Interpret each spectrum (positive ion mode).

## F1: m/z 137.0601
67.0547:0.08 C5H7+ (C3H2O2 lost); 79.0545:0.16 C6H7+ (C2H2O2 lost); 81.0701:0.65 C6H9+ (C2O2 lost); 82.0734:0.05; 91.0543:0.31 C7H7+ (CH2O2 lost); 93.0700:0.11 C7H9+ (CO2 lost); 95.0493:0.04 C6H7O+ (C2H2O lost); 97.0650:0.05; 109.0650:1.00 C7H9O+ (CO lost); 110.0604:0.06; 110.0682:0.06; 119.0494:0.16 C8H7O+ (H2O lost); 121.0400:0.07; 137.0602:0.27 precursor
-> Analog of 4-Methylcatechol (Cc1ccc(O)c(O)c1); mass difference +12.0000, +C. Formula C8H8O2, [M+H]+. The formula is firmer than the structure. Observed at 1.5 min.

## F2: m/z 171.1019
93.0700:0.15 C7H9+ (C2H6O3 lost); 97.0649:0.13 C6H9O+ (C3H6O2 lost); 107.0857:1.00 C8H11+ (CH2O2 + H2O lost); 109.0649:0.12 C7H9O+ (C2H6O2 lost); 109.1013:0.22 C8H13+ (CH2O3 lost); 111.0806:0.15 C7H11O+ (C2H4O2 lost); 125.0600:0.21 C7H9O2+ (C2H6O lost); 125.0964:0.44 C8H13O+ (CH2O2 lost); 130.9667:0.13; 137.0966:0.13; 148.9773:0.15; 153.0912:0.73 C9H13O2+ (H2O lost); 154.0865:0.14; 154.1228:0.48
-> C9H15O3+; most likely C9H14O3 as [M+H]+. No structure assigned. (p = 0.98). Observed at 1.3 min.

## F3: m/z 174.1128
57.0704:0.31 C4H9+ (C4H7NO3 lost); 72.0447:0.09 C3H6NO+ (C5H10O2 lost); 81.0701:0.08 C6H9+ (C2H7NO3 lost); 85.0649:0.34 C5H9O+ (C3H7NO2 lost); 90.0551:1.00 C3H8NO2+ (C5H8O lost); 109.0650:0.12 C7H9O+ (CH7NO2 lost); 111.0442:0.05 C6H7O2+ (C2H9NO lost); 114.0915:0.07 C6H12NO+ (C2H4O2 lost); 127.0756:0.05 C7H11O2+ (CH5NO lost); 137.0600:0.16; 138.0633:0.07; 141.0914:0.09; 156.1021:0.22 C8H14NO2+ (H2O lost); 174.1128:0.05 precursor
-> Composition C8H16NO3+; not identified further. (p = 1.00). Observed at 1.5 min.

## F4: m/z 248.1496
85.0648:0.17 C5H9O+ (C6H13NO4 lost); 107.0856:0.26 C8H11+ (C3H11NO5 lost); 125.0963:0.75 C8H13O+ (C3H9NO4 lost); 135.0807:0.27 C9H11O+ (C2H11NO4 lost); 141.0550:0.21; 149.0962:0.17 C10H13O+ (CH9NO4 lost); 153.0912:0.23 C9H13O2+ (C2H9NO3 lost); 158.0967:0.21 C11H12N+ (H10O5 lost); 167.1069:0.34 C10H15O2+ (CH7NO3 lost); 172.0757:0.19; 177.0913:0.16 C11H13O2+ (H9NO3 lost); 195.1021:1.00 C11H15O3+ (2 H2O + NH3 lost); 213.1124:0.26 C11H17O4+ (H2O + NH3 lost); 232.0970:0.39
-> Composition C11H22NO5+; not identified further. (p = 1.00). Observed at 1.5 min.

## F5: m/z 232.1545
72.0811:1.00 C4H10N+ (C7H12O4 lost); 73.0845:0.10; 86.0602:0.11 C4H8NO+ (C7H14O3 lost); 86.0966:0.16 C5H12N+ (C6H10O4 lost); 95.0493:0.16 C6H7O+ (C5H15NO3 lost); 104.0707:0.15 C4H10NO2+ (C7H12O2 lost); 109.0650:0.14 C7H9O+ (C4H13NO3 lost); 127.0755:0.12 C7H11O2+ (C4H11NO2 lost); 137.0600:0.13 C8H9O2+ (C3H13NO2 lost); 151.0755:0.17 C9H11O2+ (C2H11NO2 lost); 186.0553:0.13; 197.0814:0.22; 197.1174:0.11 C11H17O3+ (H2O + NH3 lost); 216.1235:0.14 C10H18NO4+ (CH4 lost)
-> Composition C11H22NO4+; not identified further. (p = 0.99). Observed at 1.3 min.

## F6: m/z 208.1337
71.0495:0.06 C4H7O+ (C8H11NO lost); 84.9598:0.06; 95.0603:0.08; 109.0649:0.06 C7H9O+ (C5H9NO lost); 109.1013:0.07 C8H13+ (C4H5NO2 lost); 111.0806:0.09 C7H11O+ (C5H7NO lost); 149.0599:0.26 C9H9O2+ (C3H9N lost); 155.1069:0.87 C9H15O2+ (C3H3N lost); 156.1100:0.10; 162.1279:0.12 C11H16N+ (CH2O2 lost); 163.0754:0.06 C10H11O2+ (C2H7N lost); 190.1230:0.72 C12H16NO+ (H2O lost); 191.1263:0.10; 208.1336:1.00 precursor
-> Best ion formula, uncertain: C12H18NO2+. (p = 0.82). Observed at 1.4 min.

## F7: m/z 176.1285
81.0701:0.05 C6H9+ (C2H9NO3 lost); 95.0856:0.03; 97.0649:0.66 C6H9O+ (C2H9NO2 lost); 98.0683:0.05; 99.0805:0.04 C6H11O+ (C2H7NO2 lost); 123.0807:0.05 C8H11O+ (2 H2O + NH3 lost); 127.0756:0.04; 141.0913:1.00 C8H13O2+ (H2O + NH3 lost); 142.0946:0.10; 159.1017:0.05 C8H15O3+ (NH3 lost)
-> C8H18NO3+; most likely C8H14O3 as [M+NH4]+. No structure assigned. (p = 0.96). Observed at 1.2 min.
Structure candidates for C8H14O3 [M+NH4]+, most likely first: 0.05 5-ethyl-5-[(1R)-1-hydroxyethyl]oxolan-2-one, CCC1(C(C)O)CCC(=O)O1 | 0.05 4-ethyl-5-oxohexanoic acid, CCC(CCC(=O)O)C(C)=O | 0.04 6-(1-hydroxyethyl)-5-methyloxan-2-one, CC(O)C1OC(=O)CCC1C | 0.86 other

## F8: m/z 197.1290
73.0288:0.07 C3H5O2+ (C7H12N2 lost); 84.0809:0.30 C5H10N+ (C5H7NO2 lost); 85.0286:0.11 C4H5O2+ (C6H12N2 lost); 95.0492:0.11 C6H7O+ (C4H10N2O lost); 99.0442:0.05 C5H7O2+ (C5H10N2 lost); 130.0866:0.17 C6H12NO2+ (C4H5N lost); 134.0968:1.00 C9H12N+ (CH5NO2 lost); 135.1002:0.09; 137.0601:0.05 C8H9O2+ (C2H8N2 lost); 137.0964:0.05 C9H13O+ (CH4N2O lost); 139.0757:0.06 C8H11O2+ (C2H6N2 lost); 151.0392:0.12; 179.1071:0.07; 197.1290:0.32 precursor
-> C10H17N2O2+; most likely C10H16N2O2 as [M+H]+. No structure assigned. Class: Carboxylic acids and derivatives. (p = 0.93). Observed at 1.9 min.
Structure candidates for C10H16N2O2 [M+H]+, most likely first: 0.43 alpha-Amino-1H-pyrrole-1-hexanoic acid, NC(CCCCn1cccc1)C(=O)O | 0.04 Amyclenomycin, NC1C=CC(CCC(N)C(=O)O)C=C1 | 0.53 other

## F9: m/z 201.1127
71.0495:0.08 C4H7O+ (C6H10O3 lost); 95.0856:0.13 C7H11+ (C3H6O4 lost); 97.0649:0.07 C6H9O+ (C4H8O3 lost); 99.0442:1.00 C5H7O2+ (C5H10O2 lost); 119.0858:0.08 C9H11+ (CH6O4 lost); 123.0807:0.17 C8H11O+ (C2H6O3 lost); 125.0600:0.10 C7H9O2+ (C3H8O2 lost); 127.0757:0.18 C7H11O2+ (C3H6O2 lost); 137.0965:0.19 C9H13O+ (CH2O2 + H2O lost); 141.0914:0.19 C8H13O2+ (C2H4O2 lost); 147.0807:0.08 C10H11O+ (3 H2O lost); 155.1068:0.27 C9H15O2+ (CH2O2 lost); 165.0913:0.28 C10H13O2+ (2 H2O lost); 183.1020:0.61 C10H15O3+ (H2O lost)
-> Composition C10H17O4+; not identified further. (p = 1.00). Observed at 1.8 min.

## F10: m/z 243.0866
123.0443:0.14 C7H7O2+ (C4H8O4 lost); 133.0287:0.10 C8H5O2+ (C3H10O4 lost); 137.0601:0.18 C8H9O2+ (C3H6O4 lost); 140.0471:0.61 C7H8O3+•; 155.0705:1.00 C8H11O3+ (C3H4O3 lost); 165.0548:0.20 C9H9O3+ (C2H6O3 lost); 179.0705:0.11 C10H11O3+ (CH2O2 + H2O lost); 180.0419:0.09; 181.0499:0.59 C9H9O4+ (C2H6O2 lost); 193.0501:0.22 C10H9O4+ (CH6O2 lost); 195.0656:0.12 C10H11O4+ (CH4O2 lost); 207.0655:0.26 C11H11O4+ (2 H2O lost); 225.0758:0.15 C11H13O5+ (H2O lost); 243.0867:0.16 precursor
-> C11H15O6+; most likely C11H14O6 as [M+H]+. No structure assigned. (p = 0.98). Observed at 1.4 min.
Structure candidates for C11H14O6 [M+H]+, most likely first: 0.48 2,3-dihydroxy-1-(4-hydroxy-3,5-dimethoxyphenyl)propan-1-one, COc1cc(C(=O)C(O)CO)cc(OC)c1O | 0.04 methyl 2-hydroxy-2-(4-hydroxy-3,5-dimethoxyphenyl)acetate, COC(=O)C(O)c1cc(OC)c(O)c(OC)c1 | 0.48 other

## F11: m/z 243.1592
71.0496:0.12 C4H7O+ (C9H16O3 lost); 86.0967:0.17; 95.0493:1.00 C6H7O+ (C7H16O3 lost); 95.0857:0.13 C7H11+ (C6H12O4 lost); 97.0287:0.14 C5H5O2+ (C8H18O2 lost); 99.0442:0.34 C5H7O2+ (C8H16O2 lost); 107.0859:0.12 C8H11+ (C5H12O4 lost); 109.0650:0.37 C7H9O+ (C6H14O3 lost); 121.1016:0.16 C9H13+ (C4H10O4 lost); 123.0807:0.19 C8H11O+ (C5H12O3 lost); 127.0760:0.13 C7H11O2+ (C6H12O2 lost); 149.0963:0.47 C10H13O+ (C3H10O3 lost); 153.0912:0.45 C9H13O2+ (C4H10O2 lost); 207.1383:0.27 C13H19O2+ (2 H2O lost)
-> Formula C13H22O4 ([M+H]+), rings plus double bonds: 3. No structure assigned. Observed at 1.5 min.

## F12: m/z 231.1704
57.0704:0.19 C4H9+ (C7H14N2O3 lost); 86.0965:0.48 C5H12N+ (C6H11NO3 lost); 93.0702:0.25 C7H9+ (C4H14N2O3 lost); 99.0443:0.21 C5H7O2+ (C6H16N2O lost); 100.0758:0.53 C5H10NO+ (C6H13NO2 lost); 107.0858:0.25 C8H11+ (C3H12N2O3 lost); 135.0808:0.27 C9H11O+ (C2H12N2O2 lost); 148.0608:0.28; 153.0915:0.22 C9H13O2+ (C2H10N2O lost); 155.0707:0.19; 168.1388:0.25 C10H18NO+ (CH5NO2 lost); 197.0818:0.20; 214.1441:1.00 C11H20NO3+ (NH3 lost); 231.1706:0.30 precursor
-> C11H23N2O3+; most likely C11H22N2O3 as [M+H]+. No structure assigned. (p = 0.95). Observed at 1.6 min.
Structure candidates for C11H22N2O3 [M+H]+, most likely first: 0.28 2-(5-aminopentanoylamino)-4-methylpentanoic acid, CC(C)CC(NC(=O)CCCCN)C(=O)O | 0.72 other

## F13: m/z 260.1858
72.0811:0.36 C4H10N+ (C9H16O4 lost); 86.0966:0.39 C5H12N+ (C8H14O4 lost); 109.1014:0.66 C8H13+ (C5H13NO4 lost); 125.0963:0.33 C8H13O+ (C5H13NO3 lost); 127.1118:0.61 C8H15O+ (C5H11NO3 lost); 137.0964:0.32 C9H13O+ (C4H13NO3 lost); 207.1382:0.33 C13H19O2+ (2 H2O + NH3 lost); 216.0327:0.44; 224.0916:0.40; 224.1645:1.00 C13H22NO2+ (2 H2O lost); 225.1490:0.83 C13H21O3+ (H2O + NH3 lost); 242.1027:0.33; 242.1754:0.34 C13H24NO3+ (H2O lost); 260.1861:0.72 precursor
-> Best ion formula, uncertain: C13H26NO4+. (p = 0.88). Observed at 1.2 min.

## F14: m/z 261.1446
60.0813:0.08; 84.0445:0.27 C4H6NO+ (C7H15NO4 lost); 86.0966:1.00 C5H12N+ (C6H9NO5 lost); 87.0999:0.06; 100.0757:0.05; 130.0503:0.15 C5H8NO3+ (C6H13NO2 lost); 132.1022:0.78 C6H14NO2+ (C5H7NO3 lost); 133.1056:0.05; 181.0866:0.04; 198.1131:0.13 C10H16NO3+ (CH5NO2 lost); 215.1756:0.10; 227.0914:0.06; 244.1181:0.10 C11H18NO5+ (NH3 lost); 261.1444:0.17 precursor
-> C11H20N2O5, [M+H]+: gamma-Glutamylleucine or an isomer (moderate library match). CC(C)CC(N=C(O)CCC(N)C(=O)O)C(=O)O. Observed at 1.3 min.

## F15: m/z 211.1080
72.0811:1.00 C4H10N+ (C6H5NO3 lost); 105.0338:0.21 C7H5O+ (C3H10N2O2 lost); 108.0446:0.12 C6H6NO+ (C4H9NO2 lost); 120.0811:0.20 C8H10N+ (C2H5NO3 lost); 122.0239:0.13 C6H4NO2+ (C4H11NO lost); 122.0967:0.85 C8H12N+ (C2H3NO3 lost); 139.1234:0.25 C8H15N2+ (C2O3 lost); 149.0600:0.43 C9H9O2+ (CH6N2O lost); 150.0916:0.37 C9H12NO+ (CH3NO2 lost); 152.0345:0.41 C7H6NO3+ (C3H9N lost); 166.0868:0.17 C9H12NO2+ (CH3NO lost); 167.1181:0.28 C9H15N2O+ (CO2 lost); 194.0818:0.27 C10H12NO3+ (NH3 lost); 211.1080:0.48 precursor
-> C10H15N2O3+; most likely C10H14N2O3 as [M+H]+. No structure assigned. (p = 0.88). Observed at 1.6 min.
Structure candidates for C10H14N2O3 [M+H]+, most likely first: 0.12 NCCCCn1c(C=O)ccc1C(=O)O (in silico) | 0.88 other

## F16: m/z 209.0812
87.0442:0.06 C4H7O2+ (C7H6O2 lost); 96.0445:0.09; 103.0543:0.05 C8H7+ (C3H6O4 lost); 109.0650:0.04 C7H9O+ (C4H4O3 lost); 123.0443:0.17 C7H7O2+ (C4H6O2 lost); 131.0495:0.33 C9H7O+ (C2H6O3 lost); 147.0444:0.09 C9H7O2+ (C2H6O2 lost); 149.0600:1.00 C9H9O2+ (C2H4O2 lost); 150.0631:0.09; 151.0391:0.04; 151.0756:0.05 C9H11O2+ (C2H2O2 lost); 191.0708:0.04 C11H11O3+ (H2O lost); 192.1027:0.06; 209.0806:0.04 precursor
-> Composition C11H13O4+; not identified further. (p = 1.00). Observed at 1.8 min.

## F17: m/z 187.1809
55.9350:0.09; 72.0811:0.45 C4H10N+ (C6H13NO lost); 81.0701:0.22 C6H9+ (C4H14N2O lost); 95.0856:0.09 C7H11+ (C3H12N2O lost); 109.0650:0.08; 123.0806:0.18; 125.0966:0.09; 127.0392:0.09; 146.0603:0.42; 155.0341:0.19; 163.9405:0.08; 170.1541:1.00 C10H20NO+ (NH3 lost); 171.1575:0.10; 187.1809:0.30 precursor
-> C10H23N2O+; most likely C10H22N2O as [M+H]+. No structure assigned. (p = 0.94). Observed at 1.7 min.

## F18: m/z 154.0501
71.0495:0.06 C4H7O+ (C3HNO2 lost); 93.0700:0.05; 95.0493:0.06 C6H7O+ (CHNO2 lost); 95.0857:0.07; 97.0649:0.06; 99.0442:0.16 C5H7O2+ (C2HNO lost); 109.0650:0.04; 109.1013:0.04; 111.0806:0.05; 112.0395:0.26 C5H6NO2+ (C2H2O lost); 113.9639:0.06; 140.0346:1.00 C6H6NO3+ (CH2 lost); 141.0379:0.06; 154.0501:0.13 precursor
-> C7H8NO3+; most likely C7H7NO3 as [M+H]+. No structure assigned. (p = 0.99). Observed at 1.8 min.

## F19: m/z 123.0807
55.0547:0.04 C4H7+ (C4H4O lost); 64.9276:0.04; 67.0546:0.19 C5H7+ (C3H4O lost); 79.0545:0.16 C6H7+ (C2H4O lost); 80.0497:0.05; 81.0701:0.22 C6H9+ (C2H2O lost); 93.0700:0.05 C7H9+ (CH2O lost); 95.0491:0.04 C6H7O+ (C2H4 lost); 95.0856:0.44 C7H11+ (CO lost); 96.0444:0.20; 105.0700:0.26 C8H9+ (H2O lost); 106.0734:0.05; 112.0395:0.04; 123.0807:1.00 precursor
-> Composition C8H11O+; not identified further. (p = 0.99). Observed at 1.2 min.

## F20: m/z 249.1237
111.0807:0.10 C7H11O+ (C6H6N2O2 lost); 144.0811:0.32 C10H10N+ (C3H7NO3 lost); 158.0966:0.62 C11H12N+ (C2H5NO3 lost); 168.0811:0.25 C12H10N+ (CH7NO3 lost); 172.0759:0.47 C11H10NO+ (C2H7NO2 lost); 188.0711:0.17 C11H10NO2+ (C2H7NO lost); 196.0765:0.11 C13H10NO+ (2 H2O + NH3 lost); 202.0869:0.09 C12H12NO2+ (CH5NO lost); 214.0867:0.45 C13H12NO2+ (H2O + NH3 lost); 215.0907:0.08; 231.1131:0.31 C13H15N2O2+ (H2O lost); 232.0970:1.00 C13H14NO3+ (NH3 lost); 233.1006:0.18; 249.1235:0.13 precursor
-> C13H17N2O3+; most likely C13H16N2O3 as [M+H]+. No structure assigned. (p = 0.78). Observed at 1.4 min.
Structure candidates for C13H16N2O3 [M+H]+, most likely first: 0.19 2-amino-3-[2-(2-hydroxyethyl)-1H-indol-3-yl]propanoic acid, NC(Cc1c(CCO)[nH]c2ccccc12)C(=O)O | 0.03 NC(CC12OCCC1Nc1ccccc12)C(=O)O | 0.03 NC(CC12CCOC1Nc1ccccc12)C(=O)O | 0.75 other

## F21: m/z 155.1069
81.0701:0.12 C6H9+ (C3H6O2 lost); 93.0699:0.13 C7H9+ (C2H6O2 lost); 95.0493:0.15 C6H7O+ (C3H8O lost); 95.0856:0.42 C7H11+ (C2H4O2 lost); 97.0649:1.00 C6H9O+ (C3H6O lost); 99.0442:0.33 C5H7O2+ (C4H8 lost); 109.0650:0.13 C7H9O+ (C2H6O lost); 109.1014:0.16 C8H13+ (CH2O2 lost); 111.0807:0.13 C7H11O+ (C2H4O lost); 113.9640:0.13; 127.0757:0.20 C7H11O2+ (C2H4 lost); 137.0600:0.17; 137.0965:0.13 C9H13O+ (H2O lost); 155.1069:0.72 precursor
-> Composition C9H15O2+; not identified further. (p = 1.00). Observed at 1.4 min.

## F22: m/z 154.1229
67.0546:0.06 C5H7+ (C4H9NO lost); 72.0811:0.14 C4H10N+ (C5H6O lost); 95.0492:0.10 C6H7O+ (C3H9N lost); 95.0856:0.10 C7H11+ (C2H5NO lost); 97.0649:0.19 C6H9O+ (C3H7N lost); 99.0442:0.05; 109.1014:0.05 C8H13+ (CH3NO lost); 111.0806:0.04 C7H11O+ (C2H5N lost); 113.9639:0.07; 127.0757:0.04; 136.1124:0.05 C9H14N+ (H2O lost); 137.0600:0.04; 137.0964:0.04 C9H13O+ (NH3 lost); 154.1228:1.00 precursor
-> Composition C9H16NO+; not identified further. (p = 0.98). Observed at 1.5 min.

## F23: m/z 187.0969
79.0545:0.09 C6H7+ (C3H8O4 lost); 81.0701:0.19 C6H9+ (C3H6O4 lost); 95.0856:0.30 C7H11+ (C2H4O4 lost); 105.0701:0.10 C8H9+ (CH6O4 lost); 109.0650:0.05 C7H9O+ (C2H6O3 lost); 123.0807:1.00 C8H11O+ (CH2O2 + H2O lost); 124.0841:0.09; 127.0392:0.06; 141.0914:0.12 C8H13O2+ (CH2O2 lost); 146.0605:0.05; 151.0756:0.36 C9H11O2+ (2 H2O lost); 155.0341:0.10; 169.0862:0.14 C9H13O3+ (H2O lost); 187.0970:0.07 precursor
-> Level 3: related to the [M+H]+ ion of Azelaic acid, O=C(O)CCCCCCCC(=O)O, with -H2 (-2.0157 Da). Ion C9H15O4+, neutral C9H14O4. The formula is firmer than the structure. Observed at 1.8 min.

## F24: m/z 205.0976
118.0653:0.07 C8H8N+ (C3H5NO2 lost); 132.0811:0.04 C9H10N+ (C2H3NO2 lost); 144.0811:0.11 C10H10N+ (CH3NO2 lost); 146.0603:0.75 C9H8NO+ (C2H5NO lost); 147.0636:0.08; 159.0918:0.08 C10H11N2+ (CH2O2 lost); 170.0602:0.04 C11H8NO+ (H2O + NH3 lost); 188.0710:1.00 C11H10NO2+ (NH3 lost); 189.0743:0.13
-> [M+H]+ of Tryptophan (C11H12N2O2); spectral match. O=C(O)C(N)Cc1c[nH]c2ccccc12 Alternative with the same formula: O=C(O)CNCc1c[nH]c2ccccc12. Observed at 1.1 min.

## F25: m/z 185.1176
79.0544:0.14 C6H7+ (C4H10O3 lost); 81.0701:0.25 C6H9+ (C4H8O3 lost); 84.9599:0.19; 85.0650:1.00 C5H9O+ (C5H8O2 lost); 95.0856:0.17 C7H11+ (C3H6O3 lost); 97.1013:0.13 C7H13+ (C3H4O3 lost); 107.0857:0.54 C8H11+ (C2H6O3 lost); 109.0650:0.72 C7H9O+ (C3H8O2 lost); 121.1014:0.23 C9H13+ (CH2O2 + H2O lost); 123.0807:0.21 C8H11O+ (C2H6O2 lost); 125.0964:0.31 C8H13O+ (C2H4O2 lost); 131.0859:0.19 C10H11+ (3 H2O lost); 149.0963:0.35 C10H13O+ (2 H2O lost); 167.1069:0.62 C10H15O2+ (H2O lost)
-> Composition C10H17O3+; not identified further. (p = 0.99). Observed at 1.6 min.

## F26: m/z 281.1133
88.0394:0.28 C3H6NO2+ (C10H11NO3 lost); 91.0544:0.06 C7H7+ benzyl/tropylium; 120.0810:1.00 C8H10N+ phenylalanine immonium; 121.0844:0.10; 164.0934:0.06; 166.0865:0.86 C9H12NO2+ (C4H5NO3 lost); 167.0896:0.08; 175.0869:0.25 C10H11N2O+ (C3H6O4 lost); 195.1001:0.08; 200.0711:0.28 C12H10NO2+ (CH7NO3 lost); 221.0923:0.12 C11H13N2O3+ (C2H4O2 lost); 235.1079:0.28 C12H15N2O3+ (CH2O2 lost); 246.0763:0.16 C13H12NO4+ (H2O + NH3 lost); 281.1137:0.07 precursor
-> Neutral formula C13H16N2O5 ([M+H]+); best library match Asp-Phe, SMILES NC(CC(=O)O)C(O)=NC(Cc1ccccc1)C(=O)O. Observed at 1.2 min.

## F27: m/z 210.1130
69.0702:0.06 C5H9+ (C6H7NO3 lost); 72.0811:0.06 C4H10N+ (C7H6O3 lost); 87.0442:0.06 C4H7O2+ (C7H9NO lost); 96.0445:0.30 C5H6NO+ (C6H10O2 lost); 105.0336:0.23 C7H5O+ (C4H11NO2 lost); 109.1014:0.04 C8H13+ (C3H3NO3 lost); 149.0600:0.53 C9H9O2+ (C2H7NO lost); 151.0393:0.05 C8H7O3+ (C3H9N lost); 151.0755:0.08 C9H11O2+ (C2H5NO lost); 165.0549:0.07 C9H9O3+ (C2H7N lost); 166.0864:0.13 C9H12NO2+ (C2H4O lost); 192.1022:0.08 C11H14NO2+ (H2O lost); 193.1342:0.05; 210.1129:1.00 precursor
-> Composition C11H16NO3+; not identified further. (p = 0.98). Observed at 1.7 min.

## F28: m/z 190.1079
81.0701:0.25 C6H9+ (C2H7NO4 lost); 93.0700:0.09 C7H9+ (CH7NO4 lost); 105.9631:0.14; 109.0650:0.23 C7H9O+ (CH7NO3 lost); 111.0444:0.11 C6H7O2+ (C2H9NO2 lost); 127.0756:0.25 C7H11O2+ (CH5NO2 lost); 129.9961:0.07; 130.0654:0.18; 137.0601:1.00 C8H9O2+ (2 H2O + NH3 lost); 138.0635:0.09; 144.0117:0.08; 149.9530:0.07; 155.0705:0.56 C8H11O3+ (H2O + NH3 lost); 173.0811:0.94 C8H13O4+ (NH3 lost)
-> Composition C8H16NO4+; not identified further. (p = 1.00). Observed at 1.5 min.

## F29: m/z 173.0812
57.0704:0.23 C4H9+ (C4H4O4 lost); 72.0447:0.08; 81.0701:0.40 C6H9+ (C2H4O4 lost); 85.0649:0.27 C5H9O+ (C3H4O3 lost); 90.0550:0.69; 93.0700:0.06 C7H9+ (CH4O4 lost); 109.0650:0.64 C7H9O+ (CH2O2 + H2O lost); 111.0442:0.24 C6H7O2+ (C2H6O2 lost); 127.0756:0.26 C7H11O2+ (CH2O2 lost); 137.0601:1.00 C8H9O2+ (2 H2O lost); 138.0635:0.09; 155.0705:0.18 C8H11O3+ (H2O lost); 156.1021:0.16; 173.0812:0.10 precursor
-> Composition C8H13O4+; not identified further. (p = 1.00) May be an in-source fragment of F28. Observed at 1.6 min.

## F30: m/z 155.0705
67.0546:0.26 C5H7+ (C3H4O3 lost); 81.0701:0.89 C6H9+ (C2H2O3 lost); 83.0493:0.20 C5H7O+ (C3H4O2 lost); 85.0649:0.25 C5H9O+ (C3H2O2 lost); 93.0700:0.16 C7H9+ (CH2O3 lost); 95.0492:0.20 C6H7O+ (C2H4O2 lost); 95.0856:0.17; 97.0650:0.27 C6H9O+ (C2H2O2 lost); 99.0442:0.22 C5H7O2+ (C3H4O lost); 109.0650:0.56 C7H9O+ (CH2O2 lost); 111.0443:1.00 C6H7O2+ (C2H4O lost); 127.0756:0.18 C7H11O2+ (CO lost); 137.0601:0.31 C8H9O2+ (H2O lost); 155.0704:0.43 precursor
-> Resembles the [M+H]+ spectrum of 2-(hydroxymethyl)benzoic acid (O=C(O)c1ccccc1CO, m/z 153.0546); the precursor differs by +H2. Formula C8H10O3, [M+H]+. The scaffold is a hypothesis. Possibly an in-source product of F28. Observed at 1.5 min.

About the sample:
Sample origin: Homo sapiens
MS platform: Q Exactive
Study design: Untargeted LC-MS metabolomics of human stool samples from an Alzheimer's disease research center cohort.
Sample metadata: material: stool
Data set: U19 Stanford ADRC Samples
MassIVE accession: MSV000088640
